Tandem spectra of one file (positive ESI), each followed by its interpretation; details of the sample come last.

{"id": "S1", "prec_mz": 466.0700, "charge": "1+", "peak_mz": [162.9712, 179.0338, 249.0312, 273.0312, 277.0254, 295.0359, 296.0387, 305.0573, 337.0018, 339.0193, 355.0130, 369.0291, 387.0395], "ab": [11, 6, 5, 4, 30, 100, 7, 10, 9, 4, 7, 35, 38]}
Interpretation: No annotation. tR 154 s.

{"id": "S2", "prec_mz": 211.1328, "charge": "1+", "peak_mz": [67.0546, 80.9479, 81.0335, 81.0699, 83.0492, 83.0856, 91.0542, 95.0491, 105.0697, 147.1165, 157.1011, 175.1114, 193.1222, 211.1326], "ab": [21, 21, 100, 23, 37, 48, 29, 45, 22, 25, 25, 31, 68, 32], "label": ["C5H7+", "", "C5H5O+", "C6H9+", "C5H7O+", "C6H11+", "C7H7+", "C6H7O+", "C8H9+", "C11H15+", "C12H13+", "C12H15O+", "C12H17O2+", "precursor"]}
Interpretation: Composition C12H19O3+; not identified further. tR 155 s.

{"id": "S3", "prec_mz": 311.0798, "charge": "1+", "peak_mz": [68.0497, 92.0493, 108.0442, 110.0598, 154.0610, 155.0687, 156.0112, 156.0765, 173.0580, 218.0228, 230.0793, 245.1027, 311.0798], "ab": [6, 20, 53, 4, 4, 7, 86, 100, 5, 14, 4, 21, 96], "label": ["C4H6N+", "C6H6N+", "C6H6NO+", "C6H8NO+", "C6H8N3O2+", "", "C6H6NO2S+", "C6H10N3O2+", "", "C6H8N3O4S+", "", "C12H13N4O2+", "precursor"]}
Interpretation: [M+H]+ of Sulfadimethoxine (C12H14N4O4S); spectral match. COc1cc(NS(=O)(=O)c2ccc(N)cc2)nc(OC)n1 The isomer Sulfadoxine (COc1ncnc(NS(=O)(=O)c2ccc(N)cc2)c1OC) fits about as well. tR 155 s.

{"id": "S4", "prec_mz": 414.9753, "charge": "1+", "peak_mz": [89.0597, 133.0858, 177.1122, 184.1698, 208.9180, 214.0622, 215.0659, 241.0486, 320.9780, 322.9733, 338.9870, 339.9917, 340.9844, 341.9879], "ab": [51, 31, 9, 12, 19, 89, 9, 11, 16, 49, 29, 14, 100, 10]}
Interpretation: Unassigned. tR 156 s.

{"id": "S5", "prec_mz": 288.1798, "charge": "1+", "peak_mz": [56.0499, 84.0445, 86.0602, 90.9767, 95.0854, 116.0704, 144.0655, 146.0811, 158.0811, 170.0810, 188.0910, 242.9059, 270.1701, 288.1797], "ab": [16, 12, 36, 20, 14, 100, 66, 17, 59, 36, 22, 14, 37, 46], "label": ["C3H6N+", "C4H6NO+", "C4H8NO+", "", "C7H11+", "C5H10NO2+", "C6H10NO3+", "C6H12NO3+", "C7H12NO3+", "C8H12NO3+", "C8H14NO4+", "", "C14H24NO4+", "precursor"]}
Interpretation: Composition C14H26NO5+; not identified further. tR 159 s.

{"id": "S6", "prec_mz": 191.1429, "charge": "1+", "peak_mz": [71.0494, 105.0700, 107.0854, 109.0647, 109.1011, 121.1011, 123.0804, 131.0855, 133.1011, 135.0803, 149.0957, 167.9773, 173.1324, 191.1429], "ab": [25, 12, 27, 94, 80, 28, 23, 35, 20, 86, 12, 14, 59, 100], "label": ["C4H7O+", "C8H9+", "C8H11+", "C7H9O+", "C8H13+", "C9H13+", "C8H11O+", "C10H11+", "C10H13+", "C9H11O+", "C10H13O+", "", "C13H17+", "precursor"]}
Interpretation: Composition C13H19O+; not identified further. tR 163 s.

{"id": "S7", "prec_mz": 291.1947, "charge": "1+", "peak_mz": [79.0545, 80.9479, 93.0698, 107.0854, 109.0648, 119.0860, 121.1011, 131.0856, 135.0801, 149.0957, 167.1066, 233.1540, 273.1843, 291.1967], "ab": [5, 6, 21, 6, 7, 14, 31, 6, 8, 6, 100, 6, 8, 24], "label": ["C6H7+", "", "C7H9+", "C8H11+", "C7H9O+", "C9H11+", "C9H13+", "C10H11+", "C9H11O+", "C10H13O+", "C10H15O2+", "C15H21O2+", "C18H25O2+", "precursor"]}
Interpretation: Composition C18H27O3+; not identified further. tR 174 s.

{"id": "S8", "prec_mz": 229.1433, "charge": "1+", "peak_mz": [57.0342, 67.0545, 81.0703, 95.0858, 109.1011, 119.0860, 137.0962, 155.1072, 173.1169, 229.1424], "ab": [10, 60, 9, 9, 100, 9, 7, 9, 29, 41], "label": ["C3H5O+", "C5H7+", "C6H9+", "C7H11+", "C8H13+", "C9H11+", "C9H13O+", "C9H15O2+", "C9H17O3+", "precursor"]}
Interpretation: Likely formula C12H20O4 ([M+H]+, ion C12H21O4+). tR 174 s.

{"id": "S9", "prec_mz": 360.2744, "charge": "1+", "peak_mz": [60.0448, 95.0854, 130.1226, 154.1224, 184.1331, 216.1590, 269.0439, 270.0465, 288.0580, 324.0581, 324.2526, 342.2637, 360.2757], "ab": [12, 10, 100, 5, 6, 6, 6, 6, 4, 10, 5, 21, 8], "label": ["C2H6NO+", "C7H11+", "C7H16NO+", "C9H16NO+", "C10H18NO2+", "C11H22NO3+", "", "", "", "", "C19H34NO3+", "C19H36NO4+", "precursor"]}
Interpretation: Likely formula C19H37NO5 ([M+H]+, ion C19H38NO5+). tR 175 s.

{"id": "S10", "prec_mz": 203.1275, "charge": "1+", "peak_mz": [55.0546, 67.0545, 79.0543, 81.0700, 83.0856, 93.0698, 97.1011, 107.0854, 125.0960, 135.0803, 139.0514, 153.0909, 157.1223, 203.1275], "ab": [18, 7, 8, 6, 23, 7, 79, 29, 100, 20, 6, 14, 7, 30], "label": ["C4H7+", "C5H7+", "C6H7+", "C6H9+", "C6H11+", "C7H9+", "C7H13+", "C8H11+", "C8H13O+", "C9H11O+", "", "C9H13O2+", "C9H17O2+", "precursor"]}
Interpretation: Likely formula C10H18O4 ([M+H]+, ion C10H19O4+). tR 175 s.
Structure candidates for C10H18O4 [M+H]+, most likely first: COC(=O)CCCCCCCC(=O)O: 0.59 | Sebacic acid, O=C(O)CCCCCCCCC(=O)O: 0.09 | other: 0.32

{"id": "S11", "prec_mz": 325.0960, "charge": "1+", "peak_mz": [87.0441, 92.0492, 95.0854, 108.0443, 142.0612, 156.0112, 169.0847, 170.0922, 231.0876, 259.1182, 260.0874, 289.1802, 297.0649, 325.0959], "ab": [6, 10, 5, 32, 28, 76, 6, 40, 6, 9, 10, 15, 17, 100], "label": ["C4H7O2+", "C6H6N+", "C7H11+", "C6H6NO+", "C5H8N3O2+", "C6H6NO2S+", "", "C7H12N3O2+", "C11H11N4O2+", "C13H15N4O2+", "", "", "C11H13N4O4S+", "precursor"]}
Interpretation: Likely formula C13H16N4O4S ([M+H]+, ion C13H17N4O4S+). tR 175 s.
Structure candidates for C13H16N4O4S [M+H]+, most likely first: CCOc1nc(NS(=O)(=O)c2ccc(N)cc2)cc(OC)n1 (in silico): 0.09 | CCOc1cc(NS(=O)(=O)c2ccc(N)cc2)nc(OC)n1 (in silico): 0.05 | CCOc1cc(OC)nc(NS(=O)(=O)c2ccc(N)cc2)n1 (in silico): 0.03 | other: 0.83

{"id": "S12", "prec_mz": 355.1069, "charge": "1+", "peak_mz": [73.0286, 89.0596, 156.0110, 168.0770, 200.0815, 242.0927, 243.0874, 244.0951, 257.1030, 259.1186, 260.1223, 305.0695, 306.0728, 323.0806], "ab": [4, 5, 5, 5, 7, 5, 19, 20, 16, 94, 6, 100, 8, 9], "label": ["C3H5O2+", "C4H9O2+", "C6H6NO2S+", "C7H10N3O2+", "C11H10N3O+", "C13H12N3O2+", "C12H11N4O2+", "C12H12N4O2+•", "C13H13N4O2+", "C13H15N4O2+", "", "C13H13N4O3S+", "", "C13H15N4O4S+"]}
Interpretation: Likely formula C14H18N4O5S ([M+H]+, ion C14H19N4O5S+). tR 176 s.

{"id": "S13", "prec_mz": 258.1696, "charge": "1+", "peak_mz": [86.0601, 98.0600, 116.0705, 121.1011, 128.0706, 144.0655, 146.0812, 158.0812, 174.0762, 230.1748, 240.1593, 240.9492, 245.1380, 258.1696], "ab": [23, 15, 34, 11, 12, 100, 20, 69, 14, 17, 67, 11, 21, 90], "label": ["C4H8NO+", "C5H8NO+", "C5H10NO2+", "C9H13+", "C6H10NO2+", "C6H10NO3+", "C6H12NO3+", "C7H12NO3+", "C7H12NO4+", "C12H24NO3+", "C13H22NO3+", "", "", "precursor"]}
Interpretation: Composition C13H24NO4+; not identified further. tR 177 s.

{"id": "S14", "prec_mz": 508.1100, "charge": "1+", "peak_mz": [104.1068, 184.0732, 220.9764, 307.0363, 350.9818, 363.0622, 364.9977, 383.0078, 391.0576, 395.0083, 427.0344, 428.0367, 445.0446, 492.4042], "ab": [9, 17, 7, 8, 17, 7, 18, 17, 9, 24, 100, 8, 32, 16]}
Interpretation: Unassigned. tR 180 s.

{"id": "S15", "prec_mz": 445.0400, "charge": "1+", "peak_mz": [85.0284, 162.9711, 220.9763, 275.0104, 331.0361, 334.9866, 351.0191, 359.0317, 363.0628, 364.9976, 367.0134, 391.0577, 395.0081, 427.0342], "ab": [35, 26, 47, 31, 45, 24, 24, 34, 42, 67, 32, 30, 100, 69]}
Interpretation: Unassigned. tR 181 s.

{"id": "S16", "prec_mz": 262.1644, "charge": "1+", "peak_mz": [79.0544, 87.0440, 93.0698, 107.0856, 121.1011, 131.0854, 133.0649, 139.1118, 149.0961, 167.1068, 177.0911, 185.1175, 195.1016, 213.1121], "ab": [9, 9, 12, 23, 100, 27, 9, 9, 57, 99, 19, 25, 32, 9], "label": ["C6H7+", "C4H7O2+", "C7H9+", "C8H11+", "C9H13+", "C10H11+", "C9H9O+", "C9H15O+", "C10H13O+", "C10H15O2+", "C11H13O2+", "C10H17O3+", "C11H15O3+", "C11H17O4+"]}
Interpretation: Likely formula C12H20O5 ([M+NH4]+, ion C12H24NO5+). tR 186 s.

{"id": "S17", "prec_mz": 225.1485, "charge": "1+", "peak_mz": [79.0543, 81.0336, 81.0700, 83.0492, 83.0856, 91.0542, 93.0699, 95.0491, 105.0699, 119.0854, 147.1167, 157.1013, 175.1116, 193.1222], "ab": [15, 100, 17, 19, 43, 20, 13, 39, 16, 16, 21, 23, 25, 67], "label": ["C6H7+", "C5H5O+", "C6H9+", "C5H7O+", "C6H11+", "C7H7+", "C7H9+", "C6H7O+", "C8H9+", "C9H11+", "C11H15+", "C12H13+", "C12H15O+", "C12H17O2+"]}
Interpretation: Composition C13H21O3+; not identified further. tR 187 s.

{"id": "S18", "prec_mz": 293.2106, "charge": "1+", "peak_mz": [67.0546, 79.0545, 81.0700, 83.0856, 93.0700, 95.0492, 95.0854, 109.1009, 119.0856, 137.0962, 193.1223, 225.1485, 275.2006, 293.2104], "ab": [53, 34, 68, 46, 36, 39, 59, 37, 44, 41, 100, 76, 78, 89], "label": ["C5H7+", "C6H7+", "C6H9+", "C6H11+", "C7H9+", "C6H7O+", "C7H11+", "C8H13+", "C9H11+", "C9H13O+", "C12H17O2+", "C13H21O3+", "C18H27O2+", "precursor"]}
Interpretation: Composition C18H29O3+; not identified further. tR 188 s.

{"id": "S19", "prec_mz": 311.2206, "charge": "1+", "peak_mz": [57.0704, 67.0545, 69.0701, 71.0858, 73.0286, 81.0699, 83.0857, 89.0596, 93.0698, 95.0855, 133.1005, 156.0115, 275.1996, 293.2105], "ab": [45, 73, 47, 47, 62, 100, 49, 53, 46, 89, 43, 43, 79, 57], "label": ["C4H9+", "C5H7+", "C5H9+", "C5H11+", "C3H5O2+", "C6H9+", "C6H11+", "", "C7H9+", "C7H11+", "C10H13+", "", "C18H27O2+", "C18H29O3+"]}
Interpretation: Composition C18H31O4+; not identified further. tR 189 s.

{"id": "S20", "prec_mz": 346.2588, "charge": "1+", "peak_mz": [55.0547, 67.0545, 71.0856, 79.0543, 81.0700, 83.0856, 93.0698, 95.0854, 109.1010, 121.1011, 139.1118, 275.2003, 293.2092, 310.2736], "ab": [33, 76, 35, 40, 100, 43, 65, 76, 36, 36, 34, 54, 33, 46], "label": ["C4H7+", "C5H7+", "C5H11+", "C6H7+", "C6H9+", "C6H11+", "C7H9+", "C7H11+", "C8H13+", "C9H13+", "C9H15O+", "C18H27O2+", "C18H29O3+", ""]}
Interpretation: Composition C18H36NO5+; not identified further. tR 189 s.

{"id": "S21", "prec_mz": 181.1221, "charge": "1+", "peak_mz": [81.0700, 93.0698, 95.0854, 107.0854, 121.1011, 123.0803, 125.0595, 135.1167, 136.1202, 139.0753, 145.1011, 153.1271, 163.1117, 181.1222], "ab": [2, 4, 6, 10, 6, 2, 2, 21, 1, 4, 5, 1, 17, 100], "label": ["C6H9+", "C7H9+", "C7H11+", "C8H11+", "C9H13+", "C8H11O+", "C7H9O2+", "C10H15+", "", "C8H11O2+", "C11H13+", "C10H17O+", "C11H15O+", "precursor"]}
Interpretation: Putatively Dihydroactinidiolide (C11H16O2, [M+H]+): CC1(C)CCCC2(C)OC(=O)C=C12. tR 190 s.

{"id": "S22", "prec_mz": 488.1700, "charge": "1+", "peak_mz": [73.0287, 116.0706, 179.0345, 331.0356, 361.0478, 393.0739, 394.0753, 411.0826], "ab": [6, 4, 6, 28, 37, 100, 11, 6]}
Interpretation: Unassigned. tR 191 s.

{"id": "S23", "prec_mz": 351.2523, "charge": "1+", "peak_mz": [67.0545, 81.0701, 93.0698, 95.0857, 105.0701, 107.0855, 109.1012, 121.1012, 133.1008, 147.1167, 259.2041, 277.2144, 289.1800, 351.2547], "ab": [98, 100, 86, 75, 58, 81, 67, 58, 75, 68, 77, 82, 59, 77], "label": ["C5H7+", "C6H9+", "C7H9+", "C7H11+", "C8H9+", "C8H11+", "C8H13+", "C9H13+", "C10H13+", "C11H15+", "C18H27O+", "C18H29O2+", "C18H25O3+", "precursor"]}
Interpretation: Tentative composition C21H35O4+. tR 191 s.

{"id": "S24", "prec_mz": 269.1743, "charge": "1+", "peak_mz": [57.0339, 67.0545, 69.0702, 79.0543, 81.0700, 83.0856, 93.0699, 95.0857, 107.0854, 121.1012, 149.1325, 159.1171, 177.1273, 269.1739], "ab": [25, 77, 32, 23, 100, 25, 79, 31, 42, 28, 56, 42, 21, 68], "label": ["C3H5O+", "C5H7+", "C5H9+", "C6H7+", "C6H9+", "C6H11+", "C7H9+", "C7H11+", "C8H11+", "C9H13+", "C11H17+", "C12H15+", "C12H17O+", "precursor"]}
Interpretation: Composition C15H25O4+; not identified further. tR 192 s.

{"id": "S25", "prec_mz": 211.1327, "charge": "1+", "peak_mz": [79.0544, 81.0336, 81.0700, 83.0493, 83.0856, 91.0542, 95.0490, 105.0700, 133.1012, 147.1165, 157.1012, 175.1116, 193.1222, 211.1323], "ab": [22, 100, 27, 35, 45, 23, 38, 22, 33, 24, 28, 26, 59, 30], "label": ["C6H7+", "C5H5O+", "C6H9+", "C5H7O+", "C6H11+", "C7H7+", "C6H7O+", "C8H9+", "C10H13+", "C11H15+", "C12H13+", "C12H15O+", "C12H17O2+", "precursor"]}
Interpretation: Composition C12H19O3+; not identified further. tR 194 s.

{"id": "S26", "prec_mz": 228.1956, "charge": "1+", "peak_mz": [55.0547, 67.0545, 69.0702, 81.0700, 83.0856, 93.0700, 95.0855, 97.1013, 109.1012, 119.0855, 133.1010, 147.1166, 175.1482, 193.1585], "ab": [17, 40, 21, 42, 38, 13, 100, 27, 75, 21, 22, 13, 63, 26], "label": ["C4H7+", "C5H7+", "C5H9+", "C6H9+", "C6H11+", "C7H9+", "C7H11+", "C7H13+", "C8H13+", "C9H11+", "C10H13+", "C11H15+", "C13H19+", "C13H21O+"]}
Interpretation: Composition C13H26NO2+; not identified further. tR 195 s.

{"id": "S27", "prec_mz": 199.1327, "charge": "1+", "peak_mz": [74.0966, 93.0699, 95.0855, 107.0855, 111.0440, 125.0597, 128.9508, 135.0805, 135.1168, 145.1011, 146.9612, 158.1540, 163.1117, 181.1223], "ab": [17, 10, 12, 14, 100, 18, 17, 12, 23, 22, 10, 13, 27, 46], "label": ["", "C7H9+", "C7H11+", "C8H11+", "C6H7O2+", "C7H9O2+", "", "C9H11O+", "C10H15+", "C11H13+", "", "", "C11H15O+", "C11H17O2+"]}
Interpretation: Composition C11H19O3+; not identified further. tR 195 s.

{"id": "S28", "prec_mz": 329.2317, "charge": "1+", "peak_mz": [67.0545, 71.0858, 81.0700, 93.0699, 95.0854, 99.0807, 109.1011, 139.1117, 155.1070, 157.1225, 173.1175, 193.1225, 211.1332, 293.2107], "ab": [31, 47, 37, 27, 41, 39, 66, 79, 28, 88, 49, 28, 36, 100], "label": ["C5H7+", "C5H11+", "C6H9+", "C7H9+", "C7H11+", "C6H11O+", "C8H13+", "C9H15O+", "C9H15O2+", "C9H17O2+", "C9H17O3+", "", "C12H19O3+", "C18H29O3+"]}
Interpretation: Likely formula C18H32O5 ([M+H]+, ion C18H33O5+). tR 196 s.

{"id": "S29", "prec_mz": 291.1947, "charge": "1+", "peak_mz": [95.0854, 109.0646, 111.0803, 119.0857, 123.0806, 133.1013, 145.1012, 151.0754, 189.1275, 197.1175, 207.1380, 233.1535, 273.1842, 291.1948], "ab": [15, 17, 33, 16, 16, 15, 26, 100, 38, 18, 79, 36, 23, 55], "label": ["C7H11+", "C7H9O+", "C7H11O+", "C9H11+", "C8H11O+", "C10H13+", "C11H13+", "C9H11O2+", "C13H17O+", "C11H17O3+", "C13H19O2+", "C15H21O2+", "C18H25O2+", "precursor"]}
Interpretation: Composition C18H27O3+; not identified further. tR 196 s.

{"id": "S30", "prec_mz": 321.2056, "charge": "1+", "peak_mz": [91.0543, 93.0698, 95.0854, 119.0854, 131.0855, 145.1012, 147.0804, 169.1009, 185.1328, 187.1481, 201.1636, 211.1479, 229.1584, 321.2054], "ab": [21, 20, 22, 19, 31, 32, 22, 29, 19, 100, 21, 44, 71, 35], "label": ["C7H7+", "C7H9+", "C7H11+", "C9H11+", "C10H11+", "C11H13+", "C10H11O+", "C13H13+", "C14H17+", "C14H19+", "C15H21+", "C16H19+", "C16H21O+", "precursor"]}
Interpretation: Likely formula C19H28O4 ([M+H]+, ion C19H29O4+). tR 197 s.

{"id": "S31", "prec_mz": 358.2586, "charge": "1+", "peak_mz": [81.0700, 93.0699, 95.0854, 107.0855, 109.1012, 135.0803, 144.1383, 255.1735, 273.1842, 286.0428, 291.1949, 305.2099, 323.0561, 323.2222], "ab": [27, 18, 36, 20, 20, 19, 94, 23, 100, 40, 54, 21, 24, 25], "label": ["C6H9+", "C7H9+", "C7H11+", "C8H11+", "C8H13+", "C9H11O+", "", "C18H23O+", "C18H25O2+", "", "C18H27O3+", "C19H29O3+", "", "C19H31O4+"]}
Interpretation: Composition C19H36NO5+; not identified further. tR 197 s.

{"id": "S32", "prec_mz": 297.2416, "charge": "1+", "peak_mz": [67.0545, 71.0857, 81.0700, 87.0440, 95.0854, 97.1012, 99.0804, 107.0854, 109.1013, 147.1168, 232.9280, 250.9380, 261.2207, 279.2314], "ab": [35, 100, 71, 46, 64, 32, 91, 37, 30, 36, 76, 52, 36, 93], "label": ["C5H7+", "C5H11+", "C6H9+", "C4H7O2+", "C7H11+", "C7H13+", "C6H11O+", "C8H11+", "C8H13+", "C11H15+", "", "", "C18H29O+", "C18H31O2+"]}
Interpretation: Composition C18H33O3+; not identified further. tR 198 s.

{"id": "S33", "prec_mz": 255.1585, "charge": "1+", "peak_mz": [57.0703, 95.0854, 109.1011, 125.0960, 135.0803, 137.0959, 139.0752, 149.1324, 151.1480, 167.1429, 190.9861, 195.1378, 196.1411, 255.1585], "ab": [8, 4, 16, 4, 4, 6, 12, 11, 11, 8, 4, 100, 6, 10], "label": ["C4H9+", "C7H11+", "C8H13+", "C8H13O+", "C9H11O+", "C9H13O+", "C8H11O2+", "C11H17+", "C11H19+", "C11H19O+", "", "C12H19O2+", "", "precursor"]}
Interpretation: Likely formula C14H22O4 ([M+H]+, ion C14H23O4+). tR 202 s.

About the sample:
Source given for the study: environmental samples
Instrument: Q Exactive
Preparation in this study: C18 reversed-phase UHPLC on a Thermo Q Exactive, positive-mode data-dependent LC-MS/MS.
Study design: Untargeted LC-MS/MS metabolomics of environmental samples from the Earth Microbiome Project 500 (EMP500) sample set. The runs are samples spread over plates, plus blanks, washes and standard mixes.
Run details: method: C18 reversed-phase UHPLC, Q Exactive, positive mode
Project: EMP 500 Metabolomics
